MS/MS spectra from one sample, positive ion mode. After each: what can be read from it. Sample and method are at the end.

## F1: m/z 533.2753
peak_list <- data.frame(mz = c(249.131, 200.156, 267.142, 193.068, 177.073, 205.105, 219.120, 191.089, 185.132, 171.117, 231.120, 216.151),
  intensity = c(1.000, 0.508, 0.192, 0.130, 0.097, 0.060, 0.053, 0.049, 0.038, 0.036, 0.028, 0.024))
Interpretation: No confident match or formula. Retention 7.9 min.

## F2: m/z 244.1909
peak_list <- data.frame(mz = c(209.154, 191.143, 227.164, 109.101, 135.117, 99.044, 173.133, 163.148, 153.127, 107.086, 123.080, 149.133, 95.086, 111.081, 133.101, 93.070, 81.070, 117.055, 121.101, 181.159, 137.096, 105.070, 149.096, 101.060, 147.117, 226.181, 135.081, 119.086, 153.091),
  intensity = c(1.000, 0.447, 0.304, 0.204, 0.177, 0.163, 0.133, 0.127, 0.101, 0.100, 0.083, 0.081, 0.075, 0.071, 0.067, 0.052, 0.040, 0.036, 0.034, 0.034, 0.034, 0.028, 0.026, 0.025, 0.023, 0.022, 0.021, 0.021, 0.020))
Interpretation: Level 3: related to the [M+NH4]+ ion of 3-(5,6-dihydroxyheptyl)-4-methyl-2H-furan-5-one, CC1=C(CCCCC(O)C(C)O)COC1=O, with +CH2 -O (-1.9793 Da). 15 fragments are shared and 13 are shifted. Likely C13H22O3, observed as [M+NH4]+. The scaffold is a hypothesis. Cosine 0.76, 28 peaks. Retention 7.9 min.
Assigned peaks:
- 81.070 C6H9+
- 93.070 C7H9+
- 95.086 C7H11+
- 105.070 C8H9+
- 107.086 C8H11+
- 109.101 C8H13+
- 111.081 C7H11O+
- 119.086 C9H11+
- 133.101 C10H13+
- 135.117 C10H15+
- 147.117 C11H15+ (loss of C2H11NO3)
- 149.096 C10H13O+ (loss of C3H13NO2)
- 149.133 C11H17+ (loss of C2H9NO3)
- 163.148 C12H19+ (loss of CH7NO3)
- 173.133 C13H17+ (loss of H9NO3)
- 191.143 C13H19O+ (loss of 2 H2O + NH3)
- 209.154 C13H21O2+ (loss of H2O + NH3)
- 227.164 C13H23O3+ (loss of NH3)

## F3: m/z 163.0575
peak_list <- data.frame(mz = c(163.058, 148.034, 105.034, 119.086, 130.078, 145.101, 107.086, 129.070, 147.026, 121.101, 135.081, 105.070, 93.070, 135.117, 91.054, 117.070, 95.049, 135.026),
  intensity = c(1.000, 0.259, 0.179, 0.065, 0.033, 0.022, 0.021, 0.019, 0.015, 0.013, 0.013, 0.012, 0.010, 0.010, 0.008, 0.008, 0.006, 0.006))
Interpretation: Ion formula C10H11S+; adduct and structure open. Possibly formed in the source. Retention 8.0 min.
Assigned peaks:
- 105.070 C8H9+ (loss of C2H2S)
- 119.086 C9H11+ (loss of CS)
- 129.070 C10H9+ (loss of H2S)
- 130.078 C10H10+•
- 147.026 C9H7S+ (loss of CH4)
- 148.034 C9H8S+•
- 163.058 precursor

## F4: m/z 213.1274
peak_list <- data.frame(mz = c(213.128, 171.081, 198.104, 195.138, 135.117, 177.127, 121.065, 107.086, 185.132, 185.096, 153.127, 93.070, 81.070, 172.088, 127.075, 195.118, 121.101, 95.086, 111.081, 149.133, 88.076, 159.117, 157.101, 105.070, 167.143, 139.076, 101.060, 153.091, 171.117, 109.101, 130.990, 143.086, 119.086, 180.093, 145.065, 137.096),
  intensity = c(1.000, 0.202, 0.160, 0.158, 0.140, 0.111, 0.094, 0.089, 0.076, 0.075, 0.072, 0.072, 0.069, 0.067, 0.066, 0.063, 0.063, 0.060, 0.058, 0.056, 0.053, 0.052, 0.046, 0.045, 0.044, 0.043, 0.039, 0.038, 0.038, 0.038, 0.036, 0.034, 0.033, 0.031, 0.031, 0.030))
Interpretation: Ion formula C15H17O+; adduct and structure open. Retention 8.0 min.
Assigned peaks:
- 81.070 C6H9+
- 93.070 C7H9+
- 95.086 C7H11+
- 105.070 C8H9+
- 107.086 C8H11+
- 109.101 C8H13+
- 111.081 C7H11O+
- 119.086 C9H11+ (loss of C6H6O)
- 121.065 C8H9O+ (loss of C7H8)
- 137.096 C9H13O+ (loss of C6H4)
- 143.086 C11H11+ (loss of C4H6O)
- 145.065 C10H9O+ (loss of C5H8)
- 157.101 C12H13+ (loss of C3H4O)
- 159.117 C12H15+ (loss of C3H2O)
- 171.081 C12H11O+ (loss of C3H6)
- 171.117 C13H15+ (loss of C2H2O)
- 172.088 C12H12O+•
- 180.093 C14H12+•
- 185.096 C13H13O+ (loss of C2H4)
- 185.132 C14H17+ (loss of CO)
- 195.118 C15H15+ (loss of H2O)
- 198.104 C14H14O+•
- 213.128 precursor

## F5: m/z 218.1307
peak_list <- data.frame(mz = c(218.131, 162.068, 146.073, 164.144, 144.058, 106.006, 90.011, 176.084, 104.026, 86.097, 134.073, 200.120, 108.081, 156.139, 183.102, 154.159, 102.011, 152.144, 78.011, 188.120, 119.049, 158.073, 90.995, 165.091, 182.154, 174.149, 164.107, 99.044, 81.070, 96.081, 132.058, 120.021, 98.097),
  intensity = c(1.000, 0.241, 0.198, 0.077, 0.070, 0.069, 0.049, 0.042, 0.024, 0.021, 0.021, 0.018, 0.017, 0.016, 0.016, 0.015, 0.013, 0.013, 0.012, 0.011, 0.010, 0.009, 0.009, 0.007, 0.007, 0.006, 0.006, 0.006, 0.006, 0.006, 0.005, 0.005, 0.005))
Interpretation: C11H21ClNO+; most likely C11H20ClNO as [M+H]+. No structure assigned. Retention 9.5 min.
Chance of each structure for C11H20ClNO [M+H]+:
- 0.17 CCCCN(C=C(Cl)C=O)CCCC (in silico)
- 0.83 none of these
Assigned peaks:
- 78.011 C2H5ClN+
- 86.097 C5H12N+
- 90.011 C3H5ClN+
- 102.011 C4H5ClN+
- 104.026 C4H7ClN+
- 106.006 C3H5ClNO+
- 108.081 C7H10N+
- 134.073 C6H13ClN+ (loss of C5H8O)
- 144.058 C7H11ClN+ (loss of C4H10O)
- 146.073 C7H13ClN+ (loss of C4H8O)
- 152.144 C10H18N+ (loss of CH3ClO)
- 154.159 C10H20N+ (loss of CHClO)
- 156.139 C9H18NO+ (loss of C2H3Cl)
- 162.068 C7H13ClNO+ (loss of C4H8)
- 164.144 C11H18N+ (loss of H3ClO)
- 176.084 C8H15ClNO+ (loss of C3H6)
- 188.120 C10H19ClN+ (loss of CH2O)
- 200.120 C11H19ClN+ (loss of H2O)
- 218.131 precursor

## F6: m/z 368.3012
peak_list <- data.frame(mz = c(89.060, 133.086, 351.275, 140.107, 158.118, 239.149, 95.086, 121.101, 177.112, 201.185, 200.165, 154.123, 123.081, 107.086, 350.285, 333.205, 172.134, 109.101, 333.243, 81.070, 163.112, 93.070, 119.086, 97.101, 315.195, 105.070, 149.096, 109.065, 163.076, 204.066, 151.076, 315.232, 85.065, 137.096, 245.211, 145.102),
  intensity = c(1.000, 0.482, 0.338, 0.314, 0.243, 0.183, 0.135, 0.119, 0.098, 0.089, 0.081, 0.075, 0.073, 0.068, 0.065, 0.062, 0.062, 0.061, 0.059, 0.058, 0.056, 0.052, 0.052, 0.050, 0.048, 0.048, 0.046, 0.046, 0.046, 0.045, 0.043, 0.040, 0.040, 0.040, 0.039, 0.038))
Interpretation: Ion formula C18H42NO6+; adduct and structure open. Retention 9.7 min.
Assigned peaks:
- 81.070 C6H9+
- 85.065 C5H9O+
- 89.060 C4H9O2+
- 93.070 C7H9+
- 95.086 C7H11+
- 97.101 C7H13+
- 105.070 C8H9+
- 107.086 C8H11+
- 109.065 C7H9O+
- 109.101 C8H13+
- 119.086 C9H11+
- 133.086 C6H13O3+
- 137.096 C9H13O+
- 149.096 C10H13O+
- 151.076 C9H11O2+
- 154.123 C9H16NO+
- 158.118 C8H16NO2+
- 163.112 C11H15O+
- 172.134 C9H18NO2+
- 177.112 C8H17O4+
- 200.165 C11H22NO2+
- 201.185 C12H25O2+
- 239.149 C10H23O6+
- 351.275 C18H39O6+ (loss of NH3)

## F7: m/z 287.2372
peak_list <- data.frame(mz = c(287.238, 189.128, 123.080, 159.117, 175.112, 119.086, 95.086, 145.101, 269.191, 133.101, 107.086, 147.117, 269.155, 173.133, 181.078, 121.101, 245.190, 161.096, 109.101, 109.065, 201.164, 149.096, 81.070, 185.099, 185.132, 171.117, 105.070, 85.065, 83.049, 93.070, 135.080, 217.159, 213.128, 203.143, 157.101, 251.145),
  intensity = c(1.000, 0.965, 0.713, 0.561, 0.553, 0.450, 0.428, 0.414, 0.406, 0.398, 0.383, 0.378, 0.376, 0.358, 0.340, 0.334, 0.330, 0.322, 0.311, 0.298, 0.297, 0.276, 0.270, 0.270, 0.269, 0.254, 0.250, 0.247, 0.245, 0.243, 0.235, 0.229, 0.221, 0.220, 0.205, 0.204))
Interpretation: Ion formula C20H31O+; adduct and structure open. Retention 9.9 min.
Assigned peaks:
- 81.070 C6H9+
- 83.049 C5H7O+
- 85.065 C5H9O+
- 93.070 C7H9+
- 95.086 C7H11+
- 105.070 C8H9+
- 107.086 C8H11+
- 109.065 C7H9O+
- 109.101 C8H13+
- 119.086 C9H11+
- 133.101 C10H13+
- 135.080 C9H11O+
- 145.101 C11H13+
- 147.117 C11H15+
- 149.096 C10H13O+
- 157.101 C12H13+
- 159.117 C12H15+
- 161.096 C11H13O+
- 171.117 C13H15+
- 173.133 C13H17+
- 175.112 C12H15O+
- 185.132 C14H17+
- 189.128 C13H17O+ (loss of C7H14)
- 201.164 C15H21+ (loss of C5H10O)
- 203.143 C14H19O+ (loss of C6H12)
- 217.159 C15H21O+ (loss of C5H10)
- 245.190 C17H25O+ (loss of C3H6)
- 287.238 precursor

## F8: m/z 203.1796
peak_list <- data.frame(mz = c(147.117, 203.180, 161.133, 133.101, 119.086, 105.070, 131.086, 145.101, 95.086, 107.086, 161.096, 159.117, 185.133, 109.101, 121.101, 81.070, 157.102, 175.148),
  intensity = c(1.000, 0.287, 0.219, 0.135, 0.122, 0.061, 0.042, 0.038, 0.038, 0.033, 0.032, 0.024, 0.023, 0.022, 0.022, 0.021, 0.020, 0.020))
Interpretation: Ion formula C15H23+; adduct and structure open. Retention 9.9 min.
Assigned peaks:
- 105.070 C8H9+ (loss of C7H14)
- 119.086 C9H11+ (loss of C6H12)
- 131.086 C10H11+ (loss of C5H12)
- 133.101 C10H13+ (loss of C5H10)
- 147.117 C11H15+ (loss of C4H8)
- 161.133 C12H17+ (loss of C3H6)
- 203.180 precursor

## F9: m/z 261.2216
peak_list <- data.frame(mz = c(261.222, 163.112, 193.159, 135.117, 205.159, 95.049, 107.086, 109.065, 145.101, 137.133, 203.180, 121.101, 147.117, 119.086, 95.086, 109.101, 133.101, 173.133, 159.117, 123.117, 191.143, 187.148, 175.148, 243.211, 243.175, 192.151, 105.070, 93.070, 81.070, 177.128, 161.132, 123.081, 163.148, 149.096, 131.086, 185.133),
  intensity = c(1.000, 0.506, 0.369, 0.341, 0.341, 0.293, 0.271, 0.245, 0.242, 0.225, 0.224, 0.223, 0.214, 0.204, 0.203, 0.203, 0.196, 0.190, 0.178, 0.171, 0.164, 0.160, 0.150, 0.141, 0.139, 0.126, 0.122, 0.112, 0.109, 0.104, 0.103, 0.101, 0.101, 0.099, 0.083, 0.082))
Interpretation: Ion formula C18H29O+; adduct and structure open. Retention 10.0 min.
Assigned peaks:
- 81.070 C6H9+
- 93.070 C7H9+
- 95.049 C6H7O+
- 95.086 C7H11+
- 105.070 C8H9+
- 107.086 C8H11+
- 109.065 C7H9O+
- 109.101 C8H13+
- 119.086 C9H11+
- 123.117 C9H15+
- 131.086 C10H11+
- 133.101 C10H13+
- 135.117 C10H15+
- 137.133 C10H17+
- 145.101 C11H13+
- 147.117 C11H15+
- 149.096 C10H13O+
- 159.117 C12H15+
- 161.132 C12H17+
- 163.112 C11H15O+ (loss of C7H14)
- 163.148 C12H19+ (loss of C6H10O)
- 173.133 C13H17+ (loss of C5H12O)
- 175.148 C13H19+ (loss of C5H10O)
- 177.128 C12H17O+ (loss of C6H12)
- 187.148 C14H19+ (loss of C4H10O)
- 191.143 C13H19O+ (loss of C5H10)
- 192.151 C13H20O+•
- 193.159 C13H21O+ (loss of C5H8)
- 203.180 C15H23+ (loss of C3H6O)
- 205.159 C14H21O+ (loss of C4H8)
- 243.211 C18H27+ (loss of H2O)
- 261.222 precursor

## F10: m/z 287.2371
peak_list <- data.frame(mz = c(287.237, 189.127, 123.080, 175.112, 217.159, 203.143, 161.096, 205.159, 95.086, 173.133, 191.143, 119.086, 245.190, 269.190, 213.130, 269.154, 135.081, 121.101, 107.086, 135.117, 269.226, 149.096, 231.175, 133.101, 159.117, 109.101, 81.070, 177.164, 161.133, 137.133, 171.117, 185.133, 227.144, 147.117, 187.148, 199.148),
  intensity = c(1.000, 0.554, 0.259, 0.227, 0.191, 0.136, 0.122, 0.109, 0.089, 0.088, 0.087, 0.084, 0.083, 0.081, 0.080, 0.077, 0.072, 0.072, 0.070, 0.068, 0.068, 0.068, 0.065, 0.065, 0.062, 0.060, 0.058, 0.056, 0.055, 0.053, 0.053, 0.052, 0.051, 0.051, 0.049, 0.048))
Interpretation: Ion formula C20H31O+; adduct and structure open. Retention 10.4 min.
Assigned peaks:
- 81.070 C6H9+
- 95.086 C7H11+
- 107.086 C8H11+
- 109.101 C8H13+
- 119.086 C9H11+
- 133.101 C10H13+
- 135.081 C9H11O+
- 135.117 C10H15+
- 137.133 C10H17+
- 147.117 C11H15+
- 149.096 C10H13O+
- 159.117 C12H15+
- 161.096 C11H13O+
- 161.133 C12H17+
- 171.117 C13H15+
- 173.133 C13H17+
- 175.112 C12H15O+
- 177.164 C13H21+
- 185.133 C14H17+
- 187.148 C14H19+
- 189.127 C13H17O+ (loss of C7H14)
- 191.143 C13H19O+ (loss of C7H12)
- 199.148 C15H19+ (loss of C5H12O)
- 203.143 C14H19O+ (loss of C6H12)
- 205.159 C14H21O+ (loss of C6H10)
- 217.159 C15H21O+ (loss of C5H10)
- 231.175 C16H23O+ (loss of C4H8)
- 245.190 C17H25O+ (loss of C3H6)
- 269.226 C20H29+ (loss of H2O)
- 287.237 precursor

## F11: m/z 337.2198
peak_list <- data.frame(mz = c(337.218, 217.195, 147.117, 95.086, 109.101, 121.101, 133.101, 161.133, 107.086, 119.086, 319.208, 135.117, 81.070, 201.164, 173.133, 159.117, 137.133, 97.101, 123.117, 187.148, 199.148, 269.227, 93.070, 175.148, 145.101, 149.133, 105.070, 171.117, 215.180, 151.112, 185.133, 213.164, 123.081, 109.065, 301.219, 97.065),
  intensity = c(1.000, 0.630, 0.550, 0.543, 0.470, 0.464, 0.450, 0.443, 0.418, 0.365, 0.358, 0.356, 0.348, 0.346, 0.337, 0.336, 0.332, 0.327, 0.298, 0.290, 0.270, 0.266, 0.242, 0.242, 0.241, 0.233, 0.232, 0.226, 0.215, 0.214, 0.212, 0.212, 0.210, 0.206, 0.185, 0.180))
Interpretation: Formula only (level 4): ion C20H33O2S+; adduct uncertain. Retention 10.4 min.
Assigned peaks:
- 81.070 C6H9+
- 93.070 C7H9+
- 95.086 C7H11+
- 97.065 C6H9O+
- 97.101 C7H13+
- 105.070 C8H9+
- 107.086 C8H11+
- 109.065 C7H9O+
- 109.101 C8H13+
- 119.086 C9H11+
- 123.117 C9H15+
- 133.101 C10H13+
- 135.117 C10H15+
- 137.133 C10H17+
- 145.101 C11H13+
- 147.117 C11H15+
- 149.133 C11H17+
- 151.112 C10H15O+
- 159.117 C12H15+
- 161.133 C12H17+
- 171.117 C13H15+
- 173.133 C13H17+
- 175.148 C13H19+
- 185.133 C14H17+
- 187.148 C14H19+
- 199.148 C15H19+
- 201.164 C15H21+
- 213.164 C16H21+
- 215.180 C16H23+
- 217.195 C16H25+
- 269.227 C20H29+ (loss of H4O2S)
- 319.208 C20H31OS+ (loss of H2O)
- 337.218 precursor

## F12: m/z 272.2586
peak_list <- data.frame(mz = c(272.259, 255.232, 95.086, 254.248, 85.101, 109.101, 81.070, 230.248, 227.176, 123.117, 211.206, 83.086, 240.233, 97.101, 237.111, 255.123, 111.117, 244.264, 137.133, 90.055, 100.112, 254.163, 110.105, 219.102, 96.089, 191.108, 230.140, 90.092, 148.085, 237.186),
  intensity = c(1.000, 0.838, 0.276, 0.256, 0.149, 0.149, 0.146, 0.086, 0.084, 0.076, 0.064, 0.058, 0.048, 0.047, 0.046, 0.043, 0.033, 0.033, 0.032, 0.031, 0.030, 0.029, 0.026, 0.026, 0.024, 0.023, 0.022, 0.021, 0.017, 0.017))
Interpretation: [M+H]+ of C16H33NO2. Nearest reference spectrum Myristoyl Ethanolamide, CCCCCCCCCCCCCC(=O)NCCO; the fit is partial, so an isomer is as likely. The spectrum does not place double bonds or branches. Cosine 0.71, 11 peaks. Retention 10.5 min.
Assigned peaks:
- 81.070 C6H9+
- 83.086 C6H11+
- 85.101 C6H13+
- 95.086 C7H11+
- 97.101 C7H13+
- 109.101 C8H13+
- 111.117 C8H15+
- 123.117 C9H15+
- 211.206 C14H27O+ (loss of C2H7NO)
- 254.248 C16H32NO+ (loss of H2O)
- 255.232 C16H31O2+ (loss of NH3)
- 272.259 precursor

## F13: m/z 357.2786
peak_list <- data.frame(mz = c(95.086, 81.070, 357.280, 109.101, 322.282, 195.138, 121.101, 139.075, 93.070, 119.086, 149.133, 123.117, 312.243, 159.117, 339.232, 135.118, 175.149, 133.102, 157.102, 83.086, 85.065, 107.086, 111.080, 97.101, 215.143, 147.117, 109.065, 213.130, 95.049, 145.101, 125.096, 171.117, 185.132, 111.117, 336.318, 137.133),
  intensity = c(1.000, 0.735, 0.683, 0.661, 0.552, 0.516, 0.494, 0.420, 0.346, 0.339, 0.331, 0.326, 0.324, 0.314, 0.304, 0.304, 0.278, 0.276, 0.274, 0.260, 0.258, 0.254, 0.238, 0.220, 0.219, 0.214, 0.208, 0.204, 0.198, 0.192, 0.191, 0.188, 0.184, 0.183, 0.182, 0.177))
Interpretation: Ion formula C24H37O2+; adduct and structure open. Retention 11.0 min.
Assigned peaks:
- 81.070 C6H9+
- 83.086 C6H11+
- 85.065 C5H9O+
- 93.070 C7H9+
- 95.049 C6H7O+
- 95.086 C7H11+
- 97.101 C7H13+
- 107.086 C8H11+
- 109.065 C7H9O+
- 109.101 C8H13+
- 111.080 C7H11O+
- 111.117 C8H15+
- 119.086 C9H11+
- 123.117 C9H15+
- 125.096 C8H13O+
- 133.102 C10H13+
- 135.118 C10H15+
- 137.133 C10H17+
- 139.075 C8H11O2+
- 145.101 C11H13+
- 147.117 C11H15+
- 149.133 C11H17+
- 157.102 C12H13+
- 159.117 C12H15+
- 171.117 C13H15+
- 175.149 C13H19+
- 185.132 C14H17+
- 195.138 C12H19O2+
- 215.143 C15H19O+
- 357.280 precursor

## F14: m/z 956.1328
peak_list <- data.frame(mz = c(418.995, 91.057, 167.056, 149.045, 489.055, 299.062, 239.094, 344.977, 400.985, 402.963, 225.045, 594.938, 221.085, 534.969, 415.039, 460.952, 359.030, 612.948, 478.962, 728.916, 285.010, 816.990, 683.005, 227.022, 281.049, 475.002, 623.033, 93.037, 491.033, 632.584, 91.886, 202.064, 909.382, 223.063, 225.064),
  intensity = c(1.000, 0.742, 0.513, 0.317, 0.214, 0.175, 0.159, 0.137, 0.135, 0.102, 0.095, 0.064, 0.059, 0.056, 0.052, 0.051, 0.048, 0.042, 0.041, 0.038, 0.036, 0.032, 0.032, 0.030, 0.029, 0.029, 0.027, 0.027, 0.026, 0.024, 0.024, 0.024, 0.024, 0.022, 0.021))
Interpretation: Not annotated. Retention 11.4 min.

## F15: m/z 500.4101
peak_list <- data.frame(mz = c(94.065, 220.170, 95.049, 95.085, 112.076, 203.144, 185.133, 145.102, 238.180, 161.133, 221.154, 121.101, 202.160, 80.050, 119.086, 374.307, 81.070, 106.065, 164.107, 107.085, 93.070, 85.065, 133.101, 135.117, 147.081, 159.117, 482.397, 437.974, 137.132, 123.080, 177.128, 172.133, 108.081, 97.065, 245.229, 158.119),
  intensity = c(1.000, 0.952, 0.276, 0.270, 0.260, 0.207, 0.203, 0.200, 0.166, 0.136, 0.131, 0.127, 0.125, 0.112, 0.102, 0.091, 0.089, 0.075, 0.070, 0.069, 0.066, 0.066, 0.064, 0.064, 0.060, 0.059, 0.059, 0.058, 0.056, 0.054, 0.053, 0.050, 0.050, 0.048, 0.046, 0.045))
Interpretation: Ion formula C32H54NO3+; adduct and structure open. Retention 11.6 min.
Assigned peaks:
- 80.050 C5H6N+
- 81.070 C6H9+
- 85.065 C5H9O+
- 93.070 C7H9+
- 94.065 C6H8N+
- 95.049 C6H7O+
- 95.085 C7H11+
- 97.065 C6H9O+
- 106.065 C7H8N+
- 107.085 C8H11+
- 108.081 C7H10N+
- 112.076 C6H10NO+
- 119.086 C9H11+
- 133.101 C10H13+
- 135.117 C10H15+
- 137.132 C10H17+
- 145.102 C11H13+
- 147.081 C10H11O+
- 158.119 C8H16NO2+
- 159.117 C12H15+
- 161.133 C12H17+
- 164.107 C10H14NO+
- 172.133 C9H18NO2+
- 177.128 C12H17O+
- 185.133 C14H17+
- 202.160 C14H20N+
- 203.144 C14H19O+
- 220.170 C14H22NO+
- 221.154 C14H21O2+
- 238.180 C14H24NO2+

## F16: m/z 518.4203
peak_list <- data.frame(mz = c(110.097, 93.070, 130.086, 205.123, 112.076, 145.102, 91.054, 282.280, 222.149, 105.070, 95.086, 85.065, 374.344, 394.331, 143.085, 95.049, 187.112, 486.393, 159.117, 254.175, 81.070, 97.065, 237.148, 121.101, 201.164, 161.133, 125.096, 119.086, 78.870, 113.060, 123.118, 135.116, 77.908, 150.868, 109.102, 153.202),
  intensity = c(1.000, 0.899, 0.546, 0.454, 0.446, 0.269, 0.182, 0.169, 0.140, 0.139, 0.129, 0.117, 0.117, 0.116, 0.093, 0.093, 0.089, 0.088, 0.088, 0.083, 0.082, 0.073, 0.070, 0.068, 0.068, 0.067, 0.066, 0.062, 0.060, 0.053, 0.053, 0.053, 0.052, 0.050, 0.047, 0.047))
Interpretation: Ion formula C32H56NO4+; adduct and structure open. Retention 12.2 min.
Assigned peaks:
- 81.070 C6H9+
- 85.065 C5H9O+
- 91.054 C7H7+
- 93.070 C7H9+
- 95.049 C6H7O+
- 95.086 C7H11+
- 97.065 C6H9O+
- 105.070 C8H9+
- 109.102 C8H13+
- 110.097 C7H12N+
- 112.076 C6H10NO+
- 113.060 C6H9O2+
- 119.086 C9H11+
- 123.118 C9H15+
- 125.096 C8H13O+
- 130.086 C6H12NO2+
- 135.116 C10H15+
- 143.085 C11H11+
- 145.102 C11H13+
- 159.117 C12H15+
- 161.133 C12H17+
- 187.112 C13H15O+
- 201.164 C15H21+
- 205.123 C13H17O2+
- 222.149 C13H20NO2+
- 254.175 C14H24NO3+
- 282.280 C18H36NO+
- 394.331 C24H44NO3+
- 486.393 C31H52NO3+ (loss of CH4O)

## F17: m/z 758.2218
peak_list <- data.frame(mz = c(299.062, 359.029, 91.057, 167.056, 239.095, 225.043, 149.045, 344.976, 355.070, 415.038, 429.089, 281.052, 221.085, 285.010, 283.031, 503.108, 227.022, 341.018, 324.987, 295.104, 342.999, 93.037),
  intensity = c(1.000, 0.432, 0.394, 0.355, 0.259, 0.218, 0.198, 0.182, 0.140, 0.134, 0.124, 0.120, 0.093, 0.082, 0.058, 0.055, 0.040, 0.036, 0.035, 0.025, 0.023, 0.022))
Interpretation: Not annotated. Retention 12.3 min.

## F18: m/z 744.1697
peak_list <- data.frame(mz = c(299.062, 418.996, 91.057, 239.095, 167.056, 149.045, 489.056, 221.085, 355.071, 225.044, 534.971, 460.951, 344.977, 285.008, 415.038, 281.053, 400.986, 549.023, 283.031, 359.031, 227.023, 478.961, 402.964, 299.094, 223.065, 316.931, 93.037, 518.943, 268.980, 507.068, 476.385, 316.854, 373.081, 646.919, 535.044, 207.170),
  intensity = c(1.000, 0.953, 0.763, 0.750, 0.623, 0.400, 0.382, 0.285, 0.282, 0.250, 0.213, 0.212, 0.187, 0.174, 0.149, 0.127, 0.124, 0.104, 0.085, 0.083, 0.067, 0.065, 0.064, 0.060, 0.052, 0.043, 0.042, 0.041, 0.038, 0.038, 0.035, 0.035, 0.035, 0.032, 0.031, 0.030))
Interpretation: No annotation. Retention 12.4 min.

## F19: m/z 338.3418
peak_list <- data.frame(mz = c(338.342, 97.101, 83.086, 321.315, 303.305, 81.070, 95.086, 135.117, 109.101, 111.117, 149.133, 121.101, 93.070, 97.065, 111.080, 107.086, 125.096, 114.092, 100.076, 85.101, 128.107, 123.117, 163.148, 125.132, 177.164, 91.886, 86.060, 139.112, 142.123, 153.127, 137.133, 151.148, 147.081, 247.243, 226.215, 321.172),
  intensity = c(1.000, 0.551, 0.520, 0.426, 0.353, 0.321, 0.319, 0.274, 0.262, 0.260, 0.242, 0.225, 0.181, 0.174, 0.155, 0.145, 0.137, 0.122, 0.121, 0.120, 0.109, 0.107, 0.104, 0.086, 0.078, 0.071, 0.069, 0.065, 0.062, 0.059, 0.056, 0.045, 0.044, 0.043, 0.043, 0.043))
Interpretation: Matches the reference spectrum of FA 22:1 amide: C22H43NO, ion [M+H]+. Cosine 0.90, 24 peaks. Retention 12.5 min.
Assigned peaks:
- 81.070 C6H9+
- 83.086 C6H11+
- 85.101 C6H13+
- 86.060 C4H8NO+
- 93.070 C7H9+
- 95.086 C7H11+
- 97.065 C6H9O+
- 97.101 C7H13+
- 100.076 C5H10NO+
- 107.086 C8H11+
- 109.101 C8H13+
- 111.080 C7H11O+
- 111.117 C8H15+
- 114.092 C6H12NO+
- 123.117 C9H15+
- 125.096 C8H13O+
- 125.132 C9H17+
- 128.107 C7H14NO+
- 135.117 C10H15+
- 137.133 C10H17+
- 139.112 C9H15O+
- 142.123 C8H16NO+
- 149.133 C11H17+
- 151.148 C11H19+
- 153.127 C10H17O+
- 163.148 C12H19+
- 177.164 C13H21+
- 303.305 C22H39+ (loss of H2O + NH3)
- 321.315 C22H41O+ (loss of NH3)
- 338.342 precursor

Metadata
Source given for the study: environmental samples
Mass spectrometer: Q Exactive
Study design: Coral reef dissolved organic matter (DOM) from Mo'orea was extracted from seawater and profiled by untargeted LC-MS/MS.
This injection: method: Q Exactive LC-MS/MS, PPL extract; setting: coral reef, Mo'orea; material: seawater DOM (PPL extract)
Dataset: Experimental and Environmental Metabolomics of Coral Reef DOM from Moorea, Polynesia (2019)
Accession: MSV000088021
